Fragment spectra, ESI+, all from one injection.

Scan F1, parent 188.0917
1. 83.0502 3
2. 83.0867 3
3. 84.0450 100 = C4H6NO+
4. 85.0290 40 = C4H5O2+
5. 85.0490 4
6. 86.0611 4
7. 87.0446 21 = C4H7O2+
8. 88.0222 18
9. 99.0445 15 = C5H7O2+
10. 111.0457 8
11. 126.0565 4
12. 128.0724 8
13. 129.0565 7
14. 130.0878 8
15. 145.0514 10
16. 155.0725 9
17. 171.0676 11
18. 188.0946 20
Assignment: The ion is C8H14NO4+. Estimated probability 0.98. Retention 0.2 min.

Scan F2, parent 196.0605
1. 95.0502 5 = C6H7O+
2. 113.0832 5
3. 122.0611 8 = C7H8NO+
4. 123.0456 11
5. 133.1028 5
6. 135.1184 9
7. 137.0487 5
8. 137.0840 14
9. 139.0647 9
10. 140.0706 20 = C7H10NO2+
11. 150.0551 64 = C8H8NO2+
12. 151.0401 5 = C8H7O3+
13. 155.0949 8
14. 178.0499 100 = C9H8NO3+
15. 179.0558 10
16. 179.0949 17
17. 179.1093 12
18. 196.0605 36 = precursor
Assignment: Ion C9H10NO4+, likely [M+H]+ of C9H9NO4; structure open. Estimated probability 0.90. Retention 0.2 min.
Structure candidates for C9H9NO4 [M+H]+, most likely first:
  2-Hydroxy-7-methoxy-2H-1,4-benzoxazin-3(4H)-one, COc1ccc2c(c1)OC(O)C(=O)N2, p=37%
  other, p=63%

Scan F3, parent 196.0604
1. 81.0710 5 = C6H9+
2. 95.0503 6 = C6H7O+
3. 95.0866 8
4. 107.0870 8
5. 109.1026 4
6. 122.0612 4 = C7H8NO+
7. 125.0608 4
8. 133.1027 7
9. 135.1175 12
10. 137.0488 17
11. 139.0642 5
12. 140.0722 21
13. 150.0551 91 = C8H8NO2+
14. 151.0600 4
15. 178.0500 100 = C9H8NO3+
16. 179.0558 16
17. 179.1094 23
18. 196.0604 67 = precursor
Assignment: Ion C9H10NO4+, likely [M+H]+ of C9H9NO4; structure open. Estimated probability 0.92. Retention 0.3 min.
Structure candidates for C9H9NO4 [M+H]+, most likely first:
  2-Hydroxy-7-methoxy-2H-1,4-benzoxazin-3(4H)-one, COc1ccc2c(c1)OC(O)C(=O)N2, p=37%
  other, p=63%

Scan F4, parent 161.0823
1. 79.0297 12 = C4H3N2+
2. 80.0500 3
3. 92.0499 10 = C6H6N+
4. 93.0452 59 = C5H5N2+
5. 94.0406 4 = C4H4N3+
6. 95.0609 18 = C5H7N2+
7. 96.0449 24
8. 105.0451 4 = C6H5N2+
9. 107.0608 6 = C6H7N2+
10. 108.0561 7 = C5H6N3+
11. 110.0604 4
12. 111.0555 10
13. 119.0607 22 = C7H7N2+
14. 120.0559 89 = C6H6N3+
15. 121.0646 23 = C6H7N3+•
16. 134.0714 19 = C7H8N3+
17. 136.0506 5
18. 161.0822 100 = precursor
Assignment: The ion is C8H9N4+. Estimated probability 1.00. Retention 0.4 min.

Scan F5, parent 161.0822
1. 79.0297 10 = C4H3N2+
2. 92.0500 8 = C6H6N+
3. 93.0452 53 = C5H5N2+
4. 94.0416 3
5. 94.0540 3
6. 95.0608 17 = C5H7N2+
7. 96.0448 21
8. 105.0461 4
9. 107.0607 6 = C6H7N2+
10. 108.0560 5 = C5H6N3+
11. 111.0569 9
12. 119.0607 23 = C7H7N2+
13. 120.0559 92 = C6H6N3+
14. 121.0645 22 = C6H7N3+•
15. 134.0730 16
16. 136.0505 5
17. 144.0574 3
18. 161.0822 100 = precursor
Assignment: The ion is C8H9N4+. Estimated probability 1.00. Retention 0.5 min.

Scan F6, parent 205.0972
1. 118.0653 9 = C8H8N+
2. 120.0810 3
3. 132.0808 4 = C9H10N+
4. 144.0808 13 = C10H10N+
5. 146.0600 75 = C9H8NO+
6. 147.0635 9
7. 159.0917 8 = C10H11N2+
8. 170.0599 4 = C11H8NO+
9. 188.0705 100 = C11H10NO2+
10. 189.0739 16
Assignment: Neutral formula C11H12N2O2 ([M+H]+); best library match Tryptophan, SMILES NC(Cc1c[nH]c2ccccc12)C(=O)O. Alternative with the same formula: O=C(O)CNCc1c[nH]c2ccccc12. Belongs to Organoheterocyclic compounds / Indoles and derivatives. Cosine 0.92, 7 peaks. Retention 0.6 min.

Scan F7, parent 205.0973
1. 118.0653 9 = C8H8N+
2. 132.0808 5 = C9H10N+
3. 144.0808 12 = C10H10N+
4. 146.0600 75 = C9H8NO+
5. 147.0634 9
6. 159.0917 8 = C10H11N2+
7. 170.0599 4 = C11H8NO+
8. 188.0705 100 = C11H10NO2+
9. 189.0739 15
Assignment: Tryptophan, C11H12N2O2, [M+H]+, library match (level 2). SMILES NC(Cc1c[nH]c2ccccc12)C(=O)O The isomer O=C(O)CNCc1c[nH]c2ccccc12 fits about as well. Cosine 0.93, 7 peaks. Retention 0.7 min.

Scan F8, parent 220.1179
1. 85.0654 7 = C5H9O+
2. 90.0555 100 = C3H8NO2+
3. 98.0242 6 = C4H4NO2+
4. 103.0757 8 = C5H11O2+ (piece *C(O)C(C)(C)CO)
5. 116.0346 18 = C4H6NO3+ (piece *C(=O)NCCC(=O)O)
6. 124.0758 14 = C7H10NO+
7. 130.0653 11 = C9H8N+
8. 132.0445 5 = C8H6NO+
9. 142.0864 7 = C7H12NO2+
10. 157.0762 7
11. 158.0602 22
12. 166.0865 4 = C9H12NO2+
13. 175.0866 72
14. 176.0896 4
15. 184.0968 27 = C9H14NO3+
16. 202.1074 42 = C9H16NO4+
17. 203.1104 5
18. 220.1175 43 = precursor
Assignment: [M+H]+ of C9H17NO5: pantothenic acid, CC(C)(CO)C(O)C(=O)NCCC(=O)O. Estimated probability 0.94. Retention 0.7 min.
Structure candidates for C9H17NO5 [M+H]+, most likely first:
  pantothenic acid, CC(C)(CO)C(O)C(=O)NCCC(=O)O, p=94%
  other, p=6%

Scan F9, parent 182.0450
1. 86.0970 4
2. 91.0547 3
3. 113.9640 38
4. 119.0494 9
5. 123.0443 15 = C7H7O2+
6. 124.9999 3
7. 131.9744 21
8. 136.0394 79 = C7H6NO2+
9. 136.0757 36
10. 137.0428 7
11. 137.0793 4
12. 141.9587 7
13. 147.0441 7
14. 159.9692 10
15. 164.0342 100 = C8H6NO3+
16. 165.0378 11
17. 165.0547 15
18. 182.0447 6 = precursor
Assignment: Ion C8H8NO4+, likely [M+H]+ of C8H7NO4; structure open. Estimated probability 0.98. Retention 0.7 min.
Structure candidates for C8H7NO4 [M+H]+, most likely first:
  DIBOA, O=C1C(O)Oc2ccccc2N1O, p=17%
  O=C1Nc2ccc(O)cc2OC1O, p=13%
  other, p=70%

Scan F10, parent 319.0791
1. 81.0341 44 = C5H5O+
2. 85.0297 45
3. 87.0089 9 = C3H3O3+
4. 97.0298 32
5. 99.0454 33
6. 101.0601 52 = C5H9O2+
7. 109.0287 66 = C6H5O2+
8. 116.0714 11
9. 127.0391 100 = C6H7O3+
10. 139.0036 7
11. 157.0506 8 = C7H9O4+
12. 166.0513 7
13. 181.0883 8
14. 199.0979 6 = C10H15O4+
15. 213.0411 7
16. 231.0531 9
17. 316.0412 5
18. 319.0789 40 = precursor
Assignment: The ion is C14H16NaO7+. This ion alone may not settle the call. Estimated probability 0.90. Retention 0.7 min.

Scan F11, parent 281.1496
1. 107.0493 1 = C7H7O+
2. 133.0649 1 = C9H9O+
3. 134.0601 7 = C8H8NO+
4. 135.0633 1
5. 136.0755 1
6. 148.0752 1
7. 157.0131 1
8. 163.0391 1
9. 176.0706 3 = C10H10NO2+
10. 220.0975 1
11. 235.1440 22 = C13H19N2O2+
12. 236.1474 4
13. 281.1495 100 = precursor
Assignment: Tentative composition C14H21N2O4+. Estimated probability 0.90. Retention 0.7 min.
Structure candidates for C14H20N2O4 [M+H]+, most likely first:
  CCC(C)C(N=Cc1c(CO)cnc(C)c1O)C(=O)O, p=17%
  Val-Tyr, CC(C)C(N)C(=O)NC(Cc1ccc(O)cc1)C(=O)O, p=3%
  other, p=80%

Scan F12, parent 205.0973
1. 118.0653 8 = C8H8N+
2. 132.0808 4 = C9H10N+
3. 144.0808 12 = C10H10N+
4. 146.0600 76 = C9H8NO+
5. 147.0634 9
6. 159.0916 8 = C10H11N2+
7. 170.0599 4 = C11H8NO+
8. 188.0705 100 = C11H10NO2+
9. 189.0739 16
Assignment: C11H12N2O2, seen as [M+H]+. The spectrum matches Tryptophan, NC(Cc1c[nH]c2ccccc12)C(=O)O (MSI level 2). The isomer O=C(O)CNCc1c[nH]c2ccccc12 fits about as well. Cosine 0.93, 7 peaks. Retention 0.8 min.

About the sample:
Organism or sample type: Zea mays
Acquired on: Q-Exactive
Study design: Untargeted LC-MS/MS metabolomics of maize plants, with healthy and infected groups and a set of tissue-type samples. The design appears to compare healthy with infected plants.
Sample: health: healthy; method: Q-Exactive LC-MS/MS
Title: 3D-Maize I
Keywords: Maize, Metabolomics, LC-MS/MS
